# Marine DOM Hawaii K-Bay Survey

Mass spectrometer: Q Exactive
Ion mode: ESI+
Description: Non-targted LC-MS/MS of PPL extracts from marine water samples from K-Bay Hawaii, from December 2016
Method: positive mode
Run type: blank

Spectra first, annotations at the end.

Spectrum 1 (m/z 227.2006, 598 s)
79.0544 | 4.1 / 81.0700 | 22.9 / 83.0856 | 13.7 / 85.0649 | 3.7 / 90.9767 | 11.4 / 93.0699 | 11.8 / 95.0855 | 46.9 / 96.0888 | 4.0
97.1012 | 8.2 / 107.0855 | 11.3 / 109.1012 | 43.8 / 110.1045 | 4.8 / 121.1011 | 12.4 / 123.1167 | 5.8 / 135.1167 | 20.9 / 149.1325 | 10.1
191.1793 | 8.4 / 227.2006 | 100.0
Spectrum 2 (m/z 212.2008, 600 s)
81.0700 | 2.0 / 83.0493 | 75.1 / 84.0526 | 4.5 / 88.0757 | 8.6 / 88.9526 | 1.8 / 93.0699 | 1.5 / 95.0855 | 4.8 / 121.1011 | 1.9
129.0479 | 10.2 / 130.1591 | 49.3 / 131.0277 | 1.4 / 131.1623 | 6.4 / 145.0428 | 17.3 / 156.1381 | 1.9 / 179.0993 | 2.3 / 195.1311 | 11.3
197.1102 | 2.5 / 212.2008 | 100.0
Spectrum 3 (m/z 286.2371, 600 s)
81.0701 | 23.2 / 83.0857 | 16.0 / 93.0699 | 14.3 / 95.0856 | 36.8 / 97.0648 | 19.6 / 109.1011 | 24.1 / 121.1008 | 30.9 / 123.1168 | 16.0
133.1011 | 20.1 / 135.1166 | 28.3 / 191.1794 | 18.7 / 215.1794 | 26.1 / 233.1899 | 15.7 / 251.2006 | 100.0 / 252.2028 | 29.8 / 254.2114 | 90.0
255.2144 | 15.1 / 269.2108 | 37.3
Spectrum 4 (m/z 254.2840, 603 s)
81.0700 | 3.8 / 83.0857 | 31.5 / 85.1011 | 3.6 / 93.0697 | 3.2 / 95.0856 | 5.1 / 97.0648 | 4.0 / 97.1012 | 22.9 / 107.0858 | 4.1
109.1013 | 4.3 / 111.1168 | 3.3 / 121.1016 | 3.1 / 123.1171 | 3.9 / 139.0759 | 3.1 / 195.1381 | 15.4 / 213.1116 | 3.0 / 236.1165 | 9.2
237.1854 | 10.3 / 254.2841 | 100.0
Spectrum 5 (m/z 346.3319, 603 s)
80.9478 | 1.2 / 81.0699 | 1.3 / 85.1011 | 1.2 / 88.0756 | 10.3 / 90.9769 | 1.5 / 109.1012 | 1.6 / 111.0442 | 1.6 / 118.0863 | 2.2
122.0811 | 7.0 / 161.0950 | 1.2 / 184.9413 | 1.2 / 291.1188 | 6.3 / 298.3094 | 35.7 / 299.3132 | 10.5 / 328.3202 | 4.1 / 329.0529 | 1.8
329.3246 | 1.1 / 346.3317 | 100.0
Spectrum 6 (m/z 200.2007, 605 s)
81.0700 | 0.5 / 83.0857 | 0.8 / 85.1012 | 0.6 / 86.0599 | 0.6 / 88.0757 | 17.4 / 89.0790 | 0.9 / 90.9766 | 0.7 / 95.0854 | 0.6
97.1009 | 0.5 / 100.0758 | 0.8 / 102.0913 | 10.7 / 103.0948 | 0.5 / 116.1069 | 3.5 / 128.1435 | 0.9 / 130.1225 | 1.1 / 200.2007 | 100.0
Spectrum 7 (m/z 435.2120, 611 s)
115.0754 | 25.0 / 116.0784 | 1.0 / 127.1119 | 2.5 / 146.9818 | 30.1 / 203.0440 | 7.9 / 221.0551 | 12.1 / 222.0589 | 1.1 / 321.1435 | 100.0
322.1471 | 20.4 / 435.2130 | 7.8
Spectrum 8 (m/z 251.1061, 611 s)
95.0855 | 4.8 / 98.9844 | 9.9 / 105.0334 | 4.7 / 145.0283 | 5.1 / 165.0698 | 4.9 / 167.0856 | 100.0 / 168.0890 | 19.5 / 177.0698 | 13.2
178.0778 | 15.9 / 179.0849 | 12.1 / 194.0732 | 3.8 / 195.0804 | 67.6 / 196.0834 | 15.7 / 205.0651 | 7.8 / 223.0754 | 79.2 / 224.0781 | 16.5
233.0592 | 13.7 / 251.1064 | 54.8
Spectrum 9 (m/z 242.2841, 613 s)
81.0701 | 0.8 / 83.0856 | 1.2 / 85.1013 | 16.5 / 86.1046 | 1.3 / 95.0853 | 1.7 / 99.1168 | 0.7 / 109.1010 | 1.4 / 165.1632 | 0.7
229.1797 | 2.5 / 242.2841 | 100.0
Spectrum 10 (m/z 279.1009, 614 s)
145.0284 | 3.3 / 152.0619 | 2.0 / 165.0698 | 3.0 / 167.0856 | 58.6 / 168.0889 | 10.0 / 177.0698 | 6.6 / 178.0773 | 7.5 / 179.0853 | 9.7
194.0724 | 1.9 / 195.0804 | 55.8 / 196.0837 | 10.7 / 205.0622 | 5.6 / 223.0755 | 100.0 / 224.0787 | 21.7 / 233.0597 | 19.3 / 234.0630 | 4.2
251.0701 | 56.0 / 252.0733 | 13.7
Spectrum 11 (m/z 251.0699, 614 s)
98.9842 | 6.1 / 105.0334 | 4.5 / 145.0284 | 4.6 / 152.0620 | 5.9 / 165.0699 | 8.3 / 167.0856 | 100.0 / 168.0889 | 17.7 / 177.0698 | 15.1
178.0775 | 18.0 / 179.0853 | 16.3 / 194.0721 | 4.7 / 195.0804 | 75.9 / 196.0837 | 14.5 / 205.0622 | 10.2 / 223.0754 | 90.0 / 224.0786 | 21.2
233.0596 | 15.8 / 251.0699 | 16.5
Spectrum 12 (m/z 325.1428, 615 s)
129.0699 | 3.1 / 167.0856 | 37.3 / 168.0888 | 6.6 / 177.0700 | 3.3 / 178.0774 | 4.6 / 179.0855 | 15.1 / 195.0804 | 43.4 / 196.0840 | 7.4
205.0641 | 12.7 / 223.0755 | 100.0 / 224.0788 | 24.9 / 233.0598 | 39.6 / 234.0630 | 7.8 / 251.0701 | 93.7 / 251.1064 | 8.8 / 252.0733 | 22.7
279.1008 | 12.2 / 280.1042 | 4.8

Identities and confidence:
1 (227.2006): C14H27O2+; most likely C14H26O2 as [M+H]+. No structure assigned.
Fragment ions: 79.0544 = C6H7+ | 81.0700 = C6H9+ | 83.0856 = C6H11+ | 85.0649 = C5H9O+ | 93.0699 = C7H9+ | 95.0855 = C7H11+ | 97.1012 = C7H13+ | 107.0855 = C8H11+ | 109.1012 = C8H13+ | 121.1011 = C9H13+ | 123.1167 = C9H15+ | 149.1325 = C11H17+ (loss of C3H10O2) | 191.1793 = C14H23+ (loss of 2 H2O) | 227.2006 = precursor
2 (212.2008): C13H26NO+; most likely C13H25NO as [M+H]+. No structure assigned.
Fragment ions: 83.0493 = C5H7O+ | 88.0757 = C4H10NO+ | 95.0855 = C7H11+ | 130.1591 = C8H20N+ (loss of C5H6O) | 212.2008 = precursor
Ranked candidates for C13H25NO [M+H]+: CCCCCCCCNC(=O)C=C(C)C (in silico) (14%) | N,N-dibutyl-3-methylbut-2-enamide, CCCCN(CCCC)C(=O)C=C(C)C (7%) | something else (79%)
3 (286.2371): The ion is C16H32NO3+.
Fragment ions: 81.0701 = C6H9+ | 83.0857 = C6H11+ | 93.0699 = C7H9+ | 95.0856 = C7H11+ | 97.0648 = C6H9O+ | 109.1011 = C8H13+ | 121.1008 = C9H13+ | 123.1168 = C9H15+ | 133.1011 = C10H13+ | 135.1166 = C10H15+ | 191.1794 = C14H23+ (loss of C2H9NO3) | 215.1794 = C16H23+ (loss of H9NO3) | 233.1899 = C16H25O+ (loss of 2 H2O + NH3) | 251.2006 = C16H27O2+ (loss of H2O + NH3) | 254.2114 = C15H28NO2+ (loss of CH4O) | 269.2108 = C16H29O3+ (loss of NH3)
4 (254.2840): The ion is C17H36N+. Estimated probability 0.94.
Fragment ions: 81.0700 = C6H9+ | 83.0857 = C6H11+ | 85.1011 = C6H13+ | 95.0856 = C7H11+ | 97.1012 = C7H13+ | 109.1013 = C8H13+ | 111.1168 = C8H15+ | 123.1171 = C9H15+ | 254.2841 = precursor
5 (346.3319): The ion is C20H44NO3+. Class: Organonitrogen compounds. Estimated probability 1.00.
Fragment ions: 88.0756 = C4H10NO+ | 109.1012 = C8H13+ | 118.0863 = C5H12NO2+ | 122.0811 = C4H12NO3+ | 298.3094 = C19H40NO+ (loss of CH4O2) | 328.3202 = C20H42NO2+ (loss of H2O) | 346.3317 = precursor
Ranked candidates for C20H44NO3 [M]+: CCCCCCCCCCCCCCCC[N+](O)(CCO)CCO (in silico) (18%) | something else (82%)
6 (200.2007): C12H26NO+; most likely C12H25NO as [M+H]+. No structure assigned.
Fragment ions: 83.0857 = C6H11+ | 88.0757 = C4H10NO+ | 100.0758 = C5H10NO+ | 102.0913 = C5H12NO+ (loss of C7H14) | 116.1069 = C6H14NO+ (loss of C6H12) | 128.1435 = C8H18N+ (loss of C4H8O) | 130.1225 = C7H16NO+ (loss of C5H10) | 200.2007 = precursor
Ranked candidates for C12H25NO [M+H]+: Dodecanamide, CCCCCCCCCCCC(N)=O (44%) | N,N-Dimethyldecanamide, CCCCCCCCCC(=O)N(C)C (5%) | something else (51%)
7 (435.2120): C18H37NaO8P+; most likely C18H37O8P as [M+Na]+. No structure assigned. Class: Organic phosphoric acids and derivatives. Estimated probability 0.97.
Fragment ions: 115.0754 = C6H11O2+ | 146.9818 = C2H5NaO4P+ | 203.0440 = C6H13NaO4P+ | 221.0551 = C6H15NaO5P+ | 321.1435 = C12H27NaO6P+ | 435.2130 = precursor
Ranked candidates for C18H37O8P [M+Na]+: bis(2-butoxyethyl) 2-(4-oxobutoxy)ethyl phosphate, CCCCOCCOP(=O)(OCCOCCCC)OCCOCCCC=O (11%) | CCCCOCCOP(=O)(OCCOCCCC)OCCOC(=O)CCC (in silico) (8%) | CCCCOCCOP(=O)(OCCOCCCC)OCCOC(=O)C(C)C (in silico) (3%) | something else (78%)
8 (251.1061): The ion is C17H15O2+.
Fragment ions: 105.0334 = C7H5O+ | 145.0283 = C9H5O2+ | 165.0698 = C13H9+ (loss of C4H6O2) | 167.0856 = C13H11+ (loss of C4H4O2) | 177.0698 = C14H9+ (loss of C3H6O2) | 178.0778 = C14H10+• | 179.0849 = C14H11+ (loss of C3H4O2) | 195.0804 = C14H11O+ (loss of C3H4O) | 205.0651 = C15H9O+ (loss of C2H6O) | 223.0754 = C15H11O2+ (loss of C2H4) | 251.1064 = precursor
9 (242.2841): The ion is C16H36N+. Class: Organonitrogen compounds. Estimated probability 1.00.
Fragment ions: 83.0856 = C6H11+ | 85.1013 = C6H13+ | 242.2841 = precursor
10 (279.1009): C18H15O3+; most likely C18H14O3 as [M+H]+. No structure assigned.
Fragment ions: 167.0856 = C13H11+ | 177.0698 = C14H9+ | 179.0853 = C14H11+ | 195.0804 = C14H11O+ (loss of C4H4O2) | 223.0755 = C15H11O2+ (loss of C3H4O) | 233.0597 = C16H9O2+ (loss of C2H6O) | 251.0701 = C16H11O3+ (loss of C2H4)
Ranked candidates for C18H14O3 [M+H]+: 2-ethoxy-3-phenylnaphthalene-1,4-dione, CCOC1=C(c2ccccc2)C(=O)c2ccccc2C1=O (34%) | 2-ethoxy-6-phenylnaphthalene-1,4-dione, CCOC1=CC(=O)c2cc(-c3ccccc3)ccc2C1=O (12%) | 2-(4-ethoxyphenyl)naphthalene-1,4-dione, CCOc1ccc(C2=CC(=O)c3ccccc3C2=O)cc1 (5%) | 2-ethoxy-5-phenylnaphthalene-1,4-dione, CCOC1=CC(=O)c2c(cccc2-c2ccccc2)C1=O (3%) | something else (46%)
11 (251.0699): The ion is C16H11O3+.
Fragment ions: 105.0334 = C7H5O+ | 145.0284 = C9H5O2+ | 165.0699 = C13H9+ (loss of C3H2O3) | 167.0856 = C13H11+ (loss of C3O3) | 177.0698 = C14H9+ (loss of C2H2O3) | 178.0775 = C14H10+• | 179.0853 = C14H11+ (loss of C2O3) | 195.0804 = C14H11O+ (loss of C2O2) | 223.0754 = C15H11O2+ (loss of CO) | 233.0596 = C16H9O2+ (loss of H2O) | 251.0699 = precursor
12 (325.1428): C20H21O4+; most likely C20H20O4 as [M+H]+. No structure assigned. Estimated probability 0.97.
Fragment ions: 167.0856 = C13H11+ | 179.0855 = C14H11+ | 195.0804 = C14H11O+ | 205.0641 = C15H9O+ | 223.0755 = C15H11O2+ | 251.0701 = C16H11O3+ (loss of C4H10O) | 251.1064 = C17H15O2+ (loss of C3H6O2) | 279.1008 = C18H15O3+ (loss of C2H6O)
Ranked candidates for C20H20O4 [M+H]+: diethyl (E)-2,3-diphenylbut-2-enedioate, CCOC(=O)C(=C(C(=O)OCC)c1ccccc1)c1ccccc1 (34%) | something else (66%)
